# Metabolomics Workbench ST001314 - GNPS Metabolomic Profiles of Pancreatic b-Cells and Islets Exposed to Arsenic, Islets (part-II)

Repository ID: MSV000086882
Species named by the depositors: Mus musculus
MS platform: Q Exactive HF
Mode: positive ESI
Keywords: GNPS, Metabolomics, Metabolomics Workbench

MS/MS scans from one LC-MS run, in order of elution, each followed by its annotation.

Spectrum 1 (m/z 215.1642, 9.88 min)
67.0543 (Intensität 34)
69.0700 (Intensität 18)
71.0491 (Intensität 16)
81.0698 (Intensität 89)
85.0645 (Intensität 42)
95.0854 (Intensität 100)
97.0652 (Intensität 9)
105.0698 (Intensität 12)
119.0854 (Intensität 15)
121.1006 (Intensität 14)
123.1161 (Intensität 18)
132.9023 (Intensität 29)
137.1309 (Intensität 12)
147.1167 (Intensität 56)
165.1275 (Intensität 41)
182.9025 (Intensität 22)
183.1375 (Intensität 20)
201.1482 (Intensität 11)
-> Fragments: 147.1167 C11H15+, 95.0854 C7H11+, 85.0645 C5H9O+, 81.0698 C6H9+. Likely formula C12H22O3 ([M+H]+, ion C12H23O3+).

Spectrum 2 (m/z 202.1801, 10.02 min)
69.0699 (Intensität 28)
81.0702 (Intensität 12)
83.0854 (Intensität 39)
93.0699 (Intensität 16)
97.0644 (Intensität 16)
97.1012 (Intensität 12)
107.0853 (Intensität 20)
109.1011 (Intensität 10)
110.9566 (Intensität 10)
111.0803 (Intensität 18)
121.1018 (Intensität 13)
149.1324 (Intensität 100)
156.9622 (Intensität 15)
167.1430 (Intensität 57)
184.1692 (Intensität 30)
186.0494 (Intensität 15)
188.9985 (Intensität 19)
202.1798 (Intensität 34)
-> Composition C11H24NO2+; not identified further.

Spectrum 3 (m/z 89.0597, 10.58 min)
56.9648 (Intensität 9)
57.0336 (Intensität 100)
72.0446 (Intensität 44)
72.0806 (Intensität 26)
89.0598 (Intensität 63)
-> Likely formula C4H8O2 ([M+H]+, ion C4H9O2+).
Possible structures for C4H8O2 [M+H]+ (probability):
36% Methyl propionate, CCC(=O)OC
64% something else

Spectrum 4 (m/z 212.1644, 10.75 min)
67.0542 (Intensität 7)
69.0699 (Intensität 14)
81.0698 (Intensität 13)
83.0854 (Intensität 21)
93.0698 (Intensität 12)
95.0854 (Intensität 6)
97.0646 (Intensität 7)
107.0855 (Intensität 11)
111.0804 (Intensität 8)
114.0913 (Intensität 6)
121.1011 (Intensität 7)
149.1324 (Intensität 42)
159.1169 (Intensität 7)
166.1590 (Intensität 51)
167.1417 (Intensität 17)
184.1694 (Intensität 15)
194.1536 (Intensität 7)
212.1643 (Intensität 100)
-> Composition C12H22NO2+; not identified further.

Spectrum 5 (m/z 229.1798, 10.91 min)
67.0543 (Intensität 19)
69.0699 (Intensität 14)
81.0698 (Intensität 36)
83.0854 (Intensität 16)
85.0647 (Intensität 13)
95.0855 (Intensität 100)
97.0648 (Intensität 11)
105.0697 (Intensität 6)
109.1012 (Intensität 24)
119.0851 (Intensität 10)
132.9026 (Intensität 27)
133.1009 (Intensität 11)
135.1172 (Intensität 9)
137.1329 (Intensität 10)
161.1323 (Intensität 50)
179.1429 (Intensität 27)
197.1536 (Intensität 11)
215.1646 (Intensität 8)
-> Likely formula C13H24O3 ([M+H]+, ion C13H25O3+).

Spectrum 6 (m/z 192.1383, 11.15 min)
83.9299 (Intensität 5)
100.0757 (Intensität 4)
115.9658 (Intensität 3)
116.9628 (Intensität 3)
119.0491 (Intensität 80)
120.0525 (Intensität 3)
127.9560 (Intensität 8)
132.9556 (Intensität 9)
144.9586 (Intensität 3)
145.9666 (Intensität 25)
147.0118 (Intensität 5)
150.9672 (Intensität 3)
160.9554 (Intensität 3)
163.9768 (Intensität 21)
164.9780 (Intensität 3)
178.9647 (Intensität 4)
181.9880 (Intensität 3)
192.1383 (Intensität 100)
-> Assigned ions: 119.0491 C8H7O+, 100.0757 C5H10NO+. Composition C12H18NO+; not identified further.

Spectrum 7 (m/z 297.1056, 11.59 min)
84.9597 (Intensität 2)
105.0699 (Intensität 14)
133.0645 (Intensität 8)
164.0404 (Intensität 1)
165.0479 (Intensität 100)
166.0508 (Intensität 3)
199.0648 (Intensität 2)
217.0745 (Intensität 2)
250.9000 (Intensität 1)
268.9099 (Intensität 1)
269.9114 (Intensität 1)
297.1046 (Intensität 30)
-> Fragments: 165.0479 C8H9N2S+, 105.0699 C8H9+. Best ion formula, uncertain: C17H17N2OS+.

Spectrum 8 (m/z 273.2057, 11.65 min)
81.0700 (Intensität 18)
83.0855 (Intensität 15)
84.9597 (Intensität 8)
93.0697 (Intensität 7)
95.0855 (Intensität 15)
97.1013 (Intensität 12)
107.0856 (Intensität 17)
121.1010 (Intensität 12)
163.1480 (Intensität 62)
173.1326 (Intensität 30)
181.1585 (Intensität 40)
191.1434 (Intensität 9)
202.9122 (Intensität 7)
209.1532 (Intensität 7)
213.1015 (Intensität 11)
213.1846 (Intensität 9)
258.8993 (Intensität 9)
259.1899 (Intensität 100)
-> Likely formula C15H28O4 ([M+H]+, ion C15H29O4+).

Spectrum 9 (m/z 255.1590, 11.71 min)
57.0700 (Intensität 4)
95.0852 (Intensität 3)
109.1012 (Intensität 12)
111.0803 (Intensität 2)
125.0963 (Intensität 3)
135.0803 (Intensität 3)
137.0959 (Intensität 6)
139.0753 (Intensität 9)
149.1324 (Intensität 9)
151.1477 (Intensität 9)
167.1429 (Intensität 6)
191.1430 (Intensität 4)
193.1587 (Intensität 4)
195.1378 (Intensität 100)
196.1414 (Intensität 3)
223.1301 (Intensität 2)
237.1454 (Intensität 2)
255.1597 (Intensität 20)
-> Fragment formulas: 195.1378 C12H19O2+, 167.1429 C11H19O+, 151.1477 C11H19+, 149.1324 C11H17+, 139.0753 C8H11O2+, 109.1012 C8H13+. Composition C14H23O4+; not identified further.

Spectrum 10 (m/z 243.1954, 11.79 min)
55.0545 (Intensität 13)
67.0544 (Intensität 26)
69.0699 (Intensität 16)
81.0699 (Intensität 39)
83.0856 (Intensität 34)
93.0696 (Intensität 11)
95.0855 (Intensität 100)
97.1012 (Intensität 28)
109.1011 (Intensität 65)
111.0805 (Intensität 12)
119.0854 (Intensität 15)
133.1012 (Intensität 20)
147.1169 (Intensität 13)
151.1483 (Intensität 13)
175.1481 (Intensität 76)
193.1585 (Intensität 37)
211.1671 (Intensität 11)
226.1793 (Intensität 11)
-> Composition C14H27O3+; not identified further.

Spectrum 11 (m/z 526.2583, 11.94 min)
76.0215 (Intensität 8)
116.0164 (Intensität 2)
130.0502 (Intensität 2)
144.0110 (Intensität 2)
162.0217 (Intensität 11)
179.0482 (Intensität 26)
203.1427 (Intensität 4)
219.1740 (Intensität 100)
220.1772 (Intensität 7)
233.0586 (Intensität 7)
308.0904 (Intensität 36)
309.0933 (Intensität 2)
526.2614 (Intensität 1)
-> Likely formula C25H39N3O7S ([M+H]+, ion C25H40N3O7S+). Class: Carboxylic acids and derivatives.
Possible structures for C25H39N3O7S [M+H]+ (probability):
30% CC(C)(C)c1cc(CSCC(NC(=O)CCC(N)C(=O)O)C(=O)NCC(=O)O)cc(C(C)(C)C)c1O
70% something else

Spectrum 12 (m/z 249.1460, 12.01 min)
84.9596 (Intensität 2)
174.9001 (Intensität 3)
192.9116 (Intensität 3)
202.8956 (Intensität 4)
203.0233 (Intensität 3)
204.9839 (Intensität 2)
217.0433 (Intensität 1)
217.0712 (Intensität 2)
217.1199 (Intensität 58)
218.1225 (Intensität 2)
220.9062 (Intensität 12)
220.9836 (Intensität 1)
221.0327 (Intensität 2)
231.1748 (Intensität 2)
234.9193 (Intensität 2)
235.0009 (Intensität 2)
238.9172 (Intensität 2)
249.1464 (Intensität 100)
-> Composition C13H22NaO3+; not identified further. This ion alone may not settle the call.

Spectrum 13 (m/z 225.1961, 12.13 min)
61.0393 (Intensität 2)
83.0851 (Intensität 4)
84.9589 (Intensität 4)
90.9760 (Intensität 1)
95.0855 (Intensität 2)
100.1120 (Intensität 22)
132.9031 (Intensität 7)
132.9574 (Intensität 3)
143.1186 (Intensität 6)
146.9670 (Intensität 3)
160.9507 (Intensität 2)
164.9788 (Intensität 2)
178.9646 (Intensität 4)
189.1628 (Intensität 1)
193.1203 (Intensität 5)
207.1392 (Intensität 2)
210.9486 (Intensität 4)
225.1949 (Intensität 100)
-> Fragments: 143.1186 C7H15N2O+, 100.1120 C6H14N+. Best structure, with high confidence: Dicyclohexylurea, O=C(NC1CCCCC1)NC1CCCCC1 (C13H24N2O, [M+H]+).
Possible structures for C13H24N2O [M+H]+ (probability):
95% Dicyclohexylurea, O=C(NC1CCCCC1)NC1CCCCC1
5% something else

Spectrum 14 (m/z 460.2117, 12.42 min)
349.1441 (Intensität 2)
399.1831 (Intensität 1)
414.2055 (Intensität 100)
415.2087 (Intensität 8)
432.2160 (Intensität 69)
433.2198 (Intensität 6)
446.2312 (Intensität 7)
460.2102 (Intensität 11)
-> Formula C28H29NO5 ([M+H]+), rings plus double bonds: 15. No structure assigned.

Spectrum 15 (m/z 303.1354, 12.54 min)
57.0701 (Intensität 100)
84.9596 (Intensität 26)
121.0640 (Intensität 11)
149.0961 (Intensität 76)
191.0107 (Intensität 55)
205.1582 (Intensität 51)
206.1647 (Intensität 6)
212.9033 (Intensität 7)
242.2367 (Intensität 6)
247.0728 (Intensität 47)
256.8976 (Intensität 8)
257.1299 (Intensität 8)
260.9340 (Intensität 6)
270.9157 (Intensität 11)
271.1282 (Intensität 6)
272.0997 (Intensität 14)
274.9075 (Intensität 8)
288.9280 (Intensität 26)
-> Likely formula C14H23O5P ([M+H]+, ion C14H24O5P+). Class: Organic phosphoric acids and derivatives.
Possible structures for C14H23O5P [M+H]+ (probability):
14% (3,5-ditert-butyl-4-hydroxyphenyl) dihydrogen phosphate, CC(C)(C)c1cc(OP(=O)(O)O)cc(C(C)(C)C)c1O
4% CC(C)(C)c1cc(OP(=O)(O)O)c(C(C)(C)C)cc1O (in silico)
4% (2,6-ditert-butyl-4-hydroxyphenyl) dihydrogen phosphate, CC(C)(C)c1cc(O)cc(C(C)(C)C)c1OP(=O)(O)O
78% something else

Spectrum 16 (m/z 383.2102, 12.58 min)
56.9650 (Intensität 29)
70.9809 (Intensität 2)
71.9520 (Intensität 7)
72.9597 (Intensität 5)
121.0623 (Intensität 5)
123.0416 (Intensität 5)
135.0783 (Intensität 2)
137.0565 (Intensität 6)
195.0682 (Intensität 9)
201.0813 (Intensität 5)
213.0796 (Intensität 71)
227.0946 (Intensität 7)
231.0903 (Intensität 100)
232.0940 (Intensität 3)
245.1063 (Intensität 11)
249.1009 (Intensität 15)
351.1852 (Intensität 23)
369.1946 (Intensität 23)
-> Unknown.

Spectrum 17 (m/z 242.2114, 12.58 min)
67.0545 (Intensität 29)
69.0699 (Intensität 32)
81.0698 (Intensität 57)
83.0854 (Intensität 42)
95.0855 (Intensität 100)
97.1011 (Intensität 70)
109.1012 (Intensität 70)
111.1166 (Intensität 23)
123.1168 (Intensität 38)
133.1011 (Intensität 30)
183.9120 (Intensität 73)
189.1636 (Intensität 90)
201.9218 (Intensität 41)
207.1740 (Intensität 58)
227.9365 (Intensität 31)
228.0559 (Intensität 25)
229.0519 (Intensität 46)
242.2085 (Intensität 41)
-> Composition C14H28NO2+; not identified further.

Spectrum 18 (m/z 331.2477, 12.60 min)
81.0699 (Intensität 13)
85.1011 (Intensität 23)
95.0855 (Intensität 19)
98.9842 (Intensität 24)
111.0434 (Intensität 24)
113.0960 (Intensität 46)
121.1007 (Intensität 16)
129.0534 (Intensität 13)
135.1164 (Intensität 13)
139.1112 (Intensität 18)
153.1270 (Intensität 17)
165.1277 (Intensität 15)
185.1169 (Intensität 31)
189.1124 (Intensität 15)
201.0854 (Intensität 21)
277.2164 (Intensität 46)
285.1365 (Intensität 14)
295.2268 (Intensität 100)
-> Likely formula C18H34O5 ([M+H]+, ion C18H35O5+).

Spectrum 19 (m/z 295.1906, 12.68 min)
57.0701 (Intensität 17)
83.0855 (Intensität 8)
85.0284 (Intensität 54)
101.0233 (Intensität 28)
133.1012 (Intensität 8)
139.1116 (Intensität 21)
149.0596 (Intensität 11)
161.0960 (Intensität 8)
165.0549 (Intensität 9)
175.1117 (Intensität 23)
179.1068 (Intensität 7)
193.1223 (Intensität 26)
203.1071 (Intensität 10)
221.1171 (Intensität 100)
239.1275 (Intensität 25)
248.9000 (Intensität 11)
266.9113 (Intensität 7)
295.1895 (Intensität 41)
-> Peaks explained: 221.1171 C13H17O3+, 193.1223 C12H17O2+, 101.0233 C4H5O3+, 85.0284 C4H5O2+. Likely formula C17H26O4 ([M+H]+, ion C17H27O4+).

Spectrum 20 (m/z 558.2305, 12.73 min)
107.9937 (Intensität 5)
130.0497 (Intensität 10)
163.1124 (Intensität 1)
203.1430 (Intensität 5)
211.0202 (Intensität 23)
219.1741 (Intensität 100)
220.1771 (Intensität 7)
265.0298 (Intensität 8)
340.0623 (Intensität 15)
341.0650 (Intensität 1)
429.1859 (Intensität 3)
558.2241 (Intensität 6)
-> Likely formula C25H39N3O7S2 ([M+H]+, ion C25H40N3O7S2+). Class: Carboxylic acids and derivatives.
Possible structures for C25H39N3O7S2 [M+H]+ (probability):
20% CC(C)(C)c1cc(CSSCC(NC(=O)CCC(N)C(=O)O)C(=O)NCC(=O)O)cc(C(C)(C)C)c1O (in silico)
80% something else

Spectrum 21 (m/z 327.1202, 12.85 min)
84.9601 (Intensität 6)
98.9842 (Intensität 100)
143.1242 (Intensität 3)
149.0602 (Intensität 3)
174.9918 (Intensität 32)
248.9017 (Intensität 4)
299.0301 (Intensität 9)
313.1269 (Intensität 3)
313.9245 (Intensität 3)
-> Composition C14H24KO6+; not identified further. This ion alone may not settle the call.

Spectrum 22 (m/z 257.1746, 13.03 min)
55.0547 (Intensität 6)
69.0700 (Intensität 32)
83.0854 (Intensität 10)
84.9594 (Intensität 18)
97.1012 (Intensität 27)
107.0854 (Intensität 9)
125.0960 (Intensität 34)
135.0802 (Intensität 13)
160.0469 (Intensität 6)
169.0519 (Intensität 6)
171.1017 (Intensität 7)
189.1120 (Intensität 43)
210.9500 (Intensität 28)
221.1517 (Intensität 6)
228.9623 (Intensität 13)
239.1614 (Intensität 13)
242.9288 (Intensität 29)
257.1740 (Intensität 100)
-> Fragments: 189.1120 C9H17O4+, 135.0802 C9H11O+, 125.0960 C8H13O+, 97.1012 C7H13+, 83.0854 C6H11+, 69.0700 C5H9+. Composition C14H25O4+; not identified further.
Possible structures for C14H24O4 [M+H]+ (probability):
10% 1,7-dioxacyclohexadecane-8,16-dione, O=C1CCCCCCCC(=O)OCCCCCO1
8% 3,3-dimethyl-1,5-dioxacyclotetradecane-6,14-dione, CC1(C)COC(=O)CCCCCCCC(=O)OC1
82% something else

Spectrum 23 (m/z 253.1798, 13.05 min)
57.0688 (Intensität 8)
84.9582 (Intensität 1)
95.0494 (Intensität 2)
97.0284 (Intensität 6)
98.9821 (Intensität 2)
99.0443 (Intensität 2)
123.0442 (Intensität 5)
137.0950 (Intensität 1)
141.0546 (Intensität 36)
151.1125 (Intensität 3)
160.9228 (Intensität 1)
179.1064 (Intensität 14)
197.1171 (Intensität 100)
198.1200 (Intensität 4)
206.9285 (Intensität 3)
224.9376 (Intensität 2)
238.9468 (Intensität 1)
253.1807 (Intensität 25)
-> Likely formula C15H24O3 ([M+H]+, ion C15H25O3+).
Possible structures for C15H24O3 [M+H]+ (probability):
9% 5,7-ditert-butyl-8-oxabicyclo[3.2.1]octane-3,6-dione, CC(C)(C)C1C(=O)C2(C(C)(C)C)CC(=O)CC1O2
4% CC(C)(C)CC(=O)C=CC=CC(=O)OC(C)(C)C (in silico)
87% something else

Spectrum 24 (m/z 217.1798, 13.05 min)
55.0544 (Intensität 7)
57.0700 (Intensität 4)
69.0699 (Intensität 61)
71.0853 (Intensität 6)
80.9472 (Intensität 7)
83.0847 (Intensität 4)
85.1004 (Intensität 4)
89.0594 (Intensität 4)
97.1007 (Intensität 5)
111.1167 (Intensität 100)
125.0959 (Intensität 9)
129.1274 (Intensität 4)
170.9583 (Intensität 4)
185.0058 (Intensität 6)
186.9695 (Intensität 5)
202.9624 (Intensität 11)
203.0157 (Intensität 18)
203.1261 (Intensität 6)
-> Assigned ions: 111.1167 C8H15+, 69.0699 C5H9+. Likely formula C12H24O3 ([M+H]+, ion C12H25O3+).
Possible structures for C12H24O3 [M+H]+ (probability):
20% CC(C)C(=O)OCC(C)(C)C(O)C(C)C
80% something else

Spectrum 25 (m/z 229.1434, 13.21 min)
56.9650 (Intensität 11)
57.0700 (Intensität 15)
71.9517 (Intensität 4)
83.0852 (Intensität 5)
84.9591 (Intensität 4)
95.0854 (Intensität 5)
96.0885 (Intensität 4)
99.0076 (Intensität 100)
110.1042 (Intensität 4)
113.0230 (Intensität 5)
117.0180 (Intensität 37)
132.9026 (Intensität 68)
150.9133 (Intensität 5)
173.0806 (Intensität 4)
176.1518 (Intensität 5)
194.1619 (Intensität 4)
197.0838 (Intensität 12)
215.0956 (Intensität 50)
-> Likely formula C12H20O4 ([M+H]+, ion C12H21O4+). Class: Fatty Acyls.
Possible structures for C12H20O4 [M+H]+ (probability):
26% Dibutyl maleate, CCCCOC(=O)C=CC(=O)OCCCC
16% bis(2-methylpropyl) (E)-but-2-enedioate, CC(C)COC(=O)C=CC(=O)OCC(C)C
6% bis(2-methylpropyl) 2-methylidenepropanedioate, C=C(C(=O)OCC(C)C)C(=O)OCC(C)C
52% something else

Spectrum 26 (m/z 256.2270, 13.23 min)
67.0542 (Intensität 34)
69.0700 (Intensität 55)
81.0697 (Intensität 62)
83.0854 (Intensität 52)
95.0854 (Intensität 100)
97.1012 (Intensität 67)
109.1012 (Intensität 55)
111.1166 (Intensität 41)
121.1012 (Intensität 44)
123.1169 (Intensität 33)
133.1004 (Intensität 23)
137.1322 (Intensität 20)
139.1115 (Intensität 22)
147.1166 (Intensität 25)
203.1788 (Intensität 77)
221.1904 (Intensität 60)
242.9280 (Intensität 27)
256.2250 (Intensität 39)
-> Composition C15H30NO2+; not identified further.

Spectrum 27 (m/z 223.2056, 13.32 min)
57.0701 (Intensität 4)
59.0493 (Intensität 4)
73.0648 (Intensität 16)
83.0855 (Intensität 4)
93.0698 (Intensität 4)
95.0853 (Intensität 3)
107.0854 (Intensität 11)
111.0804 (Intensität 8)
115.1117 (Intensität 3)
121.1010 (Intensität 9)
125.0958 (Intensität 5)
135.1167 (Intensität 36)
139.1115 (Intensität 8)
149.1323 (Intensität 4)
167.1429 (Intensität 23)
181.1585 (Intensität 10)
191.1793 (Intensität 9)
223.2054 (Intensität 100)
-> Composition C15H27O+; not identified further.

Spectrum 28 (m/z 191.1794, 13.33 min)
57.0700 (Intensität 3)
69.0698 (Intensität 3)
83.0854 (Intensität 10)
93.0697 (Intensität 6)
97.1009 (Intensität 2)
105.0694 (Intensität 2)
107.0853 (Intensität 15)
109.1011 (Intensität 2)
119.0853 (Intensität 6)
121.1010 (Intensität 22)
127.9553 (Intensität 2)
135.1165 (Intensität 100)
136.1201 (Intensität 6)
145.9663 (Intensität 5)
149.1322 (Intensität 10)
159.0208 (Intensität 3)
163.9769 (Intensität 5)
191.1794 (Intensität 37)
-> Composition C14H23+; not identified further.
Possible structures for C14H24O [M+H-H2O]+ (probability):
4% CC(C)=CC1(O)C2(C)CCC(C2)C1(C)C
4% 2-methyl-4-(2,6,6-trimethylcyclohexen-1-yl)but-3-en-2-ol, CC1=C(C=CC(C)(C)O)C(C)(C)CCC1
3% 1,2,3,3,5,6-hexamethylbicyclo[2.2.2]oct-5-en-2-ol, CC1=C(C)C2(C)CCC1C(C)(C)C2(C)O
89% something else

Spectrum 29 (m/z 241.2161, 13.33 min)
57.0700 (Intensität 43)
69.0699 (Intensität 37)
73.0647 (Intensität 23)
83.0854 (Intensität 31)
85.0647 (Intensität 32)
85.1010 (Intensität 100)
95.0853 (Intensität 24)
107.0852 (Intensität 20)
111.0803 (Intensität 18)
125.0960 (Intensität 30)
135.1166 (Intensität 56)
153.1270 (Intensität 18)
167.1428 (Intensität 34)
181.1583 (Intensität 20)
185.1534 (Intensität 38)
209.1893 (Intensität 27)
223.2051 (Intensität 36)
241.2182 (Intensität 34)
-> Likely formula C15H28O2 ([M+H]+, ion C15H29O2+).
